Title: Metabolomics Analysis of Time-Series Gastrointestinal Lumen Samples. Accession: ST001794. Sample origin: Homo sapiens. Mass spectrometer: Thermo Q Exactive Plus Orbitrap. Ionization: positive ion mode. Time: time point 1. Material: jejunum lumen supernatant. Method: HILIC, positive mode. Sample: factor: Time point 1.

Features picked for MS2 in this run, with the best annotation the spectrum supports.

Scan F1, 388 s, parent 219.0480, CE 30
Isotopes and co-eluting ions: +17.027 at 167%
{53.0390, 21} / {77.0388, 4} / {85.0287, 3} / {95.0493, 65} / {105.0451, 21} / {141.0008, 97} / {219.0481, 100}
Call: The ion is C12H11O2S+. Likely class: Benzene and substituted derivatives.
Fragment ions: 53.0390 C4H5+ | 95.0493 C6H7O+ | 141.0008 C6H5O2S+ loss of C6H6 | 219.0481 precursor

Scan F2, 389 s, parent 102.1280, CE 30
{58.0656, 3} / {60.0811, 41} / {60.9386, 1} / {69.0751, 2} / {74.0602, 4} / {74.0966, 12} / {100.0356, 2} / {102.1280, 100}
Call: The ion is C6H16N+. Likely class: Organonitrogen compounds.
Fragment ions: 58.0656 C3H8N+ loss of C3H8 | 60.0811 C3H10N+ loss of C3H6 | 74.0966 C4H12N+ loss of C2H4 | 102.1280 precursor

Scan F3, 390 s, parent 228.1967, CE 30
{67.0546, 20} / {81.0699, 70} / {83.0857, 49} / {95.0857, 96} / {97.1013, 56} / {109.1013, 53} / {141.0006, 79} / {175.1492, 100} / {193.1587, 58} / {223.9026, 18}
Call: The ion is C13H26NO2+.
Fragment ions: 67.0546 C5H7+ | 81.0699 C6H9+ | 83.0857 C6H11+ | 95.0857 C7H11+ | 97.1013 C7H13+ | 109.1013 C8H13+ | 175.1492 C13H19+ loss of 2 H2O + NH3 | 193.1587 C13H21O+ loss of H2O + NH3

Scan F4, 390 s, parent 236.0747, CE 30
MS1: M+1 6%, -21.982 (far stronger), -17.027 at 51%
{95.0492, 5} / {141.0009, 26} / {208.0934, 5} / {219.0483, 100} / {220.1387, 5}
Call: C12H10O2S, seen as [M+NH4]+; assigned to Diphenylsulfone, O=S(=O)(c1ccccc1)c1ccccc1. Likely class: Benzene and substituted derivatives.
Fragment ions: 95.0492 C6H7O+ | 141.0009 C6H5O2S+ from *S(=O)(=O)c1ccccc1 | 219.0483 C12H11O2S+ loss of NH3
Candidates for C12H10O2S [M+NH4]+, with the chance of each: 95% Diphenylsulfone, O=S(=O)(c1ccccc1)c1ccccc1 | 5% none of these

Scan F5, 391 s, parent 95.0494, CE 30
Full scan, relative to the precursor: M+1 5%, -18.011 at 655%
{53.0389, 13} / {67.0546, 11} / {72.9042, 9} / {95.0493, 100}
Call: The ion is C6H7O+.
Fragment ions: 53.0389 C4H5+ loss of C2H2O | 67.0546 C5H7+ loss of CO | 95.0493 precursor
Candidates, with the chance of each: 11% 2-propa-1,2-dienylcyclopropan-1-one, C=C=CC1CC1=O as [M+H]+ | 6% 2-ethynylbut-3-enal, C#CC(C=C)C=O as [M+H]+ | 6% 5-Methylfurfuryl alcohol, Cc1ccc(CO)o1 as [M+H-H2O]+ | 77% none of these

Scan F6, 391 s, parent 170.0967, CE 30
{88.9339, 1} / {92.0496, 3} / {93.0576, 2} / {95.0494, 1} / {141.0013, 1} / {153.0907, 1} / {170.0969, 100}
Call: The ion is C12H12N+. Likely class: Benzene and substituted derivatives.
Fragment ions: 92.0496 C6H6N+ loss of C6H6 | 93.0576 C6H7N+• | 170.0969 precursor

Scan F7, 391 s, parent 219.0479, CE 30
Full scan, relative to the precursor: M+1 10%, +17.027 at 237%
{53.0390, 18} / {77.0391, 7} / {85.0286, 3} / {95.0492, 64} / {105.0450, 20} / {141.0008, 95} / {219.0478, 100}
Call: Ion C12H11O2S+, likely [M+H]+ of C12H10O2S; structure open. Likely class: Benzene and substituted derivatives.
Fragment ions: 53.0390 C4H5+ | 77.0391 C6H5+ | 95.0492 C6H7O+ | 141.0008 C6H5O2S+ loss of C6H6 | 219.0478 precursor
Candidates for C12H10O2S [M+H]+, with the chance of each: 45% Diphenylsulfone, O=S(=O)(c1ccccc1)c1ccccc1 | 55% none of these

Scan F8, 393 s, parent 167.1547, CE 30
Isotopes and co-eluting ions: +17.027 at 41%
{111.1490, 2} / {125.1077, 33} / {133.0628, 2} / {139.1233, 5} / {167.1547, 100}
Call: The ion is C10H19N2+.
Fragment ions: 125.1077 C7H13N2+ loss of C3H6 | 139.1233 C8H15N2+ loss of C2H4 | 167.1547 precursor

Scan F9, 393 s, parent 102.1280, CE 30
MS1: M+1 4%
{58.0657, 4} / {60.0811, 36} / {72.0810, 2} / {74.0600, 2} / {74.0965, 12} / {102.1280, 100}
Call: The ion is C6H16N+. Likely class: Organonitrogen compounds.
Fragment ions: 58.0657 C3H8N+ loss of C3H8 | 60.0811 C3H10N+ loss of C3H6 | 72.0810 C4H10N+ loss of C2H6 | 74.0965 C4H12N+ loss of C2H4 | 102.1280 precursor

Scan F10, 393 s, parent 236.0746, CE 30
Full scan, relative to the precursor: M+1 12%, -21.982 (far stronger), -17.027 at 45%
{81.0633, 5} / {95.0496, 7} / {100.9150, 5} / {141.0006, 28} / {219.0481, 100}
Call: C12H10O2S, seen as [M+NH4]+; assigned to Diphenylsulfone, O=S(=O)(c1ccccc1)c1ccccc1. Likely class: Benzene and substituted derivatives.
Fragment ions: 95.0496 C6H7O+ | 141.0006 C6H5O2S+ from *S(=O)(=O)c1ccccc1 | 219.0481 C12H11O2S+ loss of NH3
Candidates for C12H10O2S [M+NH4]+, with the chance of each: 95% Diphenylsulfone, O=S(=O)(c1ccccc1)c1ccccc1 | 5% none of these

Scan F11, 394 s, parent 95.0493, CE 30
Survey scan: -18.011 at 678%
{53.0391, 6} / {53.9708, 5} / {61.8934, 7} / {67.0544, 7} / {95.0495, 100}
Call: The ion is C6H7O+.
Fragment ions: 53.0391 C4H5+ loss of C2H2O | 67.0544 C5H7+ loss of CO | 95.0495 precursor
Candidates for C6H6O [M+H]+, with the chance of each: 9% 2-ethynylbut-3-enal, C#CC(C=C)C=O | 5% 2-propa-1,2-dienylcyclopropan-1-one, C=C=CC1CC1=O | 5% 3-methylpenta-1,2,4-trien-1-one, C=CC(C)=C=C=O | 81% none of these

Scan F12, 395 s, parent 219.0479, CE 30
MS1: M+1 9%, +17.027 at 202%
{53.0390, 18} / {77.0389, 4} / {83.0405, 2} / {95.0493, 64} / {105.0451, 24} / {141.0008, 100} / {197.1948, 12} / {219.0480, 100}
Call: Ion C12H11O2S+, likely [M+H]+ of C12H10O2S; structure open. Likely class: Benzene and substituted derivatives.
Fragment ions: 53.0390 C4H5+ | 95.0493 C6H7O+ | 141.0008 C6H5O2S+ loss of C6H6 | 219.0480 precursor
Candidates for C12H10O2S [M+H]+, with the chance of each: 45% Diphenylsulfone, O=S(=O)(c1ccccc1)c1ccccc1 | 55% none of these

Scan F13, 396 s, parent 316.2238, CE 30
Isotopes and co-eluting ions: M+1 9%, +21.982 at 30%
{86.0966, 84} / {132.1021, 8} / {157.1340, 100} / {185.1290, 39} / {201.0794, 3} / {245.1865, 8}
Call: Ion C15H30N3O4+, likely [M+H]+ of C15H29N3O4; structure open.
Fragment ions: 86.0966 C5H12N+ | 132.1021 C6H14NO2+ | 157.1340 C8H17N2O+ | 185.1290 C9H17N2O2+ | 245.1865 C12H25N2O3+ loss of C3H5NO
Candidates for C15H29N3O4 [M+H]+, with the chance of each: 8% Ala-Ile-Ile, CCC(C)C(NC(=O)C(NC(=O)C(C)N)C(C)CC)C(=O)O | 6% Ala-Ile-Leu, CCC(C)C(NC(=O)C(C)N)C(=O)NC(CC(C)C)C(=O)O | 5% Ala-Leu-Ile, CCC(C)C(NC(=O)C(CC(C)C)NC(=O)C(C)N)C(=O)O | 3% Ala-Leu-Leu, CC(C)CC(NC(=O)C(CC(C)C)NC(=O)C(C)N)C(=O)O | 78% none of these

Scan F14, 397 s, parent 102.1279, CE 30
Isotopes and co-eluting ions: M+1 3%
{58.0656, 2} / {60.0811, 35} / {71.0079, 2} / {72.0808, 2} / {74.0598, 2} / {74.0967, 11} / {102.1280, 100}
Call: The ion is C6H16N+. Likely class: Organonitrogen compounds.
Fragment ions: 58.0656 C3H8N+ loss of C3H8 | 60.0811 C3H10N+ loss of C3H6 | 72.0808 C4H10N+ loss of C2H6 | 74.0967 C4H12N+ loss of C2H4 | 102.1280 precursor

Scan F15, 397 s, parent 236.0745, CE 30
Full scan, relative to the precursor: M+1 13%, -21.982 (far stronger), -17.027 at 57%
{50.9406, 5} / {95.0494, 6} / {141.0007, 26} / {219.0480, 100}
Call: C12H10O2S, seen as [M+NH4]+; assigned to Diphenylsulfone, O=S(=O)(c1ccccc1)c1ccccc1. Likely class: Benzene and substituted derivatives.
Fragment ions: 95.0494 C6H7O+ | 141.0007 C6H5O2S+ from *S(=O)(=O)c1ccccc1 | 219.0480 C12H11O2S+ loss of NH3
Candidates for C12H10O2S [M+NH4]+, with the chance of each: 95% Diphenylsulfone, O=S(=O)(c1ccccc1)c1ccccc1 | 5% none of these

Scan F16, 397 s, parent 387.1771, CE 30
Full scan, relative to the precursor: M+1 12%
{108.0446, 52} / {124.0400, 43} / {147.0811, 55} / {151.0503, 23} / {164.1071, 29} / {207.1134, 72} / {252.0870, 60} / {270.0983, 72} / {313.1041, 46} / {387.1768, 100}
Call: Tentative composition C17H27N2O8+.
Fragment ions: 108.0446 C6H6NO+ | 124.0400 C6H6NO2+ | 147.0811 C10H11O+ | 151.0503 C7H7N2O2+ | 164.1071 C10H14NO+ | 207.1134 C11H15N2O2+ | 252.0870 C12H14NO5+ | 270.0983 C12H16NO6+ | 313.1041 C13H17N2O7+ loss of C4H10O | 387.1768 precursor

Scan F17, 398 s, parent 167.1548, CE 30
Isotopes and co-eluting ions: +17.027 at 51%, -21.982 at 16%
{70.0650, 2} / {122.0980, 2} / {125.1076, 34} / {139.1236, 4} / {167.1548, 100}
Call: The ion is C10H19N2+.
Fragment ions: 70.0650 C4H8N+ loss of C6H11N | 125.1076 C7H13N2+ loss of C3H6 | 139.1236 C8H15N2+ loss of C2H4 | 167.1548 precursor

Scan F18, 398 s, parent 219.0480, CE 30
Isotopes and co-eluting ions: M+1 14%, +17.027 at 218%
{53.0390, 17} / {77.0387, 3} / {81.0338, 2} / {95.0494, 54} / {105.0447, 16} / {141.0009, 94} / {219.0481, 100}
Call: The ion is C12H11O2S+. Likely class: Benzene and substituted derivatives.
Fragment ions: 53.0390 C4H5+ | 95.0494 C6H7O+ | 141.0009 C6H5O2S+ loss of C6H6 | 219.0481 precursor

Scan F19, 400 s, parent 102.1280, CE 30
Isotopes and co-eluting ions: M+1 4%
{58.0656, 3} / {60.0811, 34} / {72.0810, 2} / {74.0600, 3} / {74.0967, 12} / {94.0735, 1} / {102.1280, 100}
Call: The ion is C6H16N+. Likely class: Organonitrogen compounds.
Fragment ions: 58.0656 C3H8N+ loss of C3H8 | 60.0811 C3H10N+ loss of C3H6 | 72.0810 C4H10N+ loss of C2H6 | 74.0967 C4H12N+ loss of C2H4 | 102.1280 precursor

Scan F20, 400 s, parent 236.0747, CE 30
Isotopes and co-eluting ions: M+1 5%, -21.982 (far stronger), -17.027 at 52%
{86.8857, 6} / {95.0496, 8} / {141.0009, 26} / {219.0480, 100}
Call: C12H10O2S, seen as [M+NH4]+; assigned to Diphenylsulfone, O=S(=O)(c1ccccc1)c1ccccc1. Likely class: Benzene and substituted derivatives.
Fragment ions: 95.0496 C6H7O+ | 141.0009 C6H5O2S+ from *S(=O)(=O)c1ccccc1 | 219.0480 C12H11O2S+ loss of NH3
Candidates for C12H10O2S [M+NH4]+, with the chance of each: 95% Diphenylsulfone, O=S(=O)(c1ccccc1)c1ccccc1 | 5% none of these

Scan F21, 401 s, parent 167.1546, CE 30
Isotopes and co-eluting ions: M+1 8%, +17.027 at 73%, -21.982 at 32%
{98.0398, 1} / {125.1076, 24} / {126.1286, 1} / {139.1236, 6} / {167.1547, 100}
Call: The ion is C10H19N2+.
Fragment ions: 125.1076 C7H13N2+ loss of C3H6 | 126.1286 C8H16N+ loss of C2H3N | 139.1236 C8H15N2+ loss of C2H4 | 167.1547 precursor

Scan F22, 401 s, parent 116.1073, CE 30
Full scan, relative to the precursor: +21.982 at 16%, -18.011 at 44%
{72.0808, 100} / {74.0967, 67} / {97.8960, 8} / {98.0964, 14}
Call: The ion is C6H14NO+.
Fragment ions: 72.0808 C4H10N+ loss of C2H4O | 74.0967 C4H12N+ loss of C2H2O | 98.0964 C6H12N+ loss of H2O

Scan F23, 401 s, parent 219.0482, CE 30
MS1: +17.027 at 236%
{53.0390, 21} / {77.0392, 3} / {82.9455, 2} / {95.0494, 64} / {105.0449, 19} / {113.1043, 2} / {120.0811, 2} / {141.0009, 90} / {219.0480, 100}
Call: Ion C12H11O2S+, likely [M+H]+ of C12H10O2S; structure open. Likely class: Benzene and substituted derivatives.
Fragment ions: 53.0390 C4H5+ | 95.0494 C6H7O+ | 141.0009 C6H5O2S+ loss of C6H6 | 219.0480 precursor
Candidates for C12H10O2S [M+H]+, with the chance of each: 45% Diphenylsulfone, O=S(=O)(c1ccccc1)c1ccccc1 | 55% none of these

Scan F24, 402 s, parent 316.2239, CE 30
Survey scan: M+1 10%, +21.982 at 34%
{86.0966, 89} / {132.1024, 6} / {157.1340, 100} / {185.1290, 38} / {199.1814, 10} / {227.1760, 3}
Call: Ion C15H30N3O4+, likely [M+H]+ of C15H29N3O4; structure open.
Fragment ions: 86.0966 C5H12N+ | 132.1024 C6H14NO2+ | 157.1340 C8H17N2O+ | 185.1290 C9H17N2O2+ | 199.1814 C11H23N2O+
Candidates for C15H29N3O4 [M+H]+, with the chance of each: 8% Ala-Ile-Ile, CCC(C)C(NC(=O)C(NC(=O)C(C)N)C(C)CC)C(=O)O | 6% Ala-Ile-Leu, CCC(C)C(NC(=O)C(C)N)C(=O)NC(CC(C)C)C(=O)O | 5% Ala-Leu-Ile, CCC(C)C(NC(=O)C(CC(C)C)NC(=O)C(C)N)C(=O)O | 3% Ala-Leu-Leu, CC(C)CC(NC(=O)C(CC(C)C)NC(=O)C(C)N)C(=O)O | 78% none of these

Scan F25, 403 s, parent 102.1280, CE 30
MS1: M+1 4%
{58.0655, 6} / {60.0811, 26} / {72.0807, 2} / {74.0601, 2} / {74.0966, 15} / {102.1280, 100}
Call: The ion is C6H16N+. Likely class: Organonitrogen compounds.
Fragment ions: 58.0655 C3H8N+ loss of C3H8 | 60.0811 C3H10N+ loss of C3H6 | 72.0807 C4H10N+ loss of C2H6 | 74.0966 C4H12N+ loss of C2H4 | 102.1280 precursor

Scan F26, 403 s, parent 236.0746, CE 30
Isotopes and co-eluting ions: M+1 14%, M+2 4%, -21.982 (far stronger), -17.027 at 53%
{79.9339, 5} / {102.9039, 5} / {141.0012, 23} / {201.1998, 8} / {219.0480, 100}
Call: The ion is C12H14NO2S+.
Fragment ions: 141.0012 C6H5O2S+ loss of C6H9N | 219.0480 C12H11O2S+ loss of NH3

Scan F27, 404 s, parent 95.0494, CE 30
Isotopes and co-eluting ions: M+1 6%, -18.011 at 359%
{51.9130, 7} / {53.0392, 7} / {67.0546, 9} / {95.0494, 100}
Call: The ion is C6H7O+.
Fragment ions: 53.0392 C4H5+ loss of C2H2O | 67.0546 C5H7+ loss of CO | 95.0494 precursor
Candidates, with the chance of each: 28% 2-ethynylbut-3-enal, C#CC(C=C)C=O as [M+H]+ | 5% 5-Methylfurfuryl alcohol, Cc1ccc(CO)o1 as [M+H-H2O]+ | 5% 3-methylpenta-1,2,4-trien-1-one, C=CC(C)=C=C=O as [M+H]+ | 4% 2-propa-1,2-dienylcyclopropan-1-one, C=C=CC1CC1=O as [M+H]+ | 58% none of these

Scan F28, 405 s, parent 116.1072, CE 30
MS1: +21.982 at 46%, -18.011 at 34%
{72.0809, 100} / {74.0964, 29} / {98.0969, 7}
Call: The ion is C6H14NO+.
Fragment ions: 72.0809 C4H10N+ loss of C2H4O | 74.0964 C4H12N+ loss of C2H2O | 98.0969 C6H12N+ loss of H2O

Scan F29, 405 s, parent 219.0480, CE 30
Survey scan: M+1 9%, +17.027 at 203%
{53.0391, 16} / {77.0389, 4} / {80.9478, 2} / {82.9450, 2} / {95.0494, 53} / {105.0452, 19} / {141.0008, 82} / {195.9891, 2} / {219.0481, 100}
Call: Ion C12H11O2S+, likely [M+H]+ of C12H10O2S; structure open. Likely class: Benzene and substituted derivatives.
Fragment ions: 53.0391 C4H5+ | 77.0389 C6H5+ | 95.0494 C6H7O+ | 141.0008 C6H5O2S+ loss of C6H6 | 219.0481 precursor
Candidates for C12H10O2S [M+H]+, with the chance of each: 45% Diphenylsulfone, O=S(=O)(c1ccccc1)c1ccccc1 | 55% none of these

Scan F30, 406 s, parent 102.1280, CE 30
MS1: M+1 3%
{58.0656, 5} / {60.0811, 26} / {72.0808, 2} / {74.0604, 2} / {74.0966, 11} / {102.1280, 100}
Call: The ion is C6H16N+. Likely class: Organonitrogen compounds.
Fragment ions: 58.0656 C3H8N+ loss of C3H8 | 60.0811 C3H10N+ loss of C3H6 | 72.0808 C4H10N+ loss of C2H6 | 74.0966 C4H12N+ loss of C2H4 | 102.1280 precursor
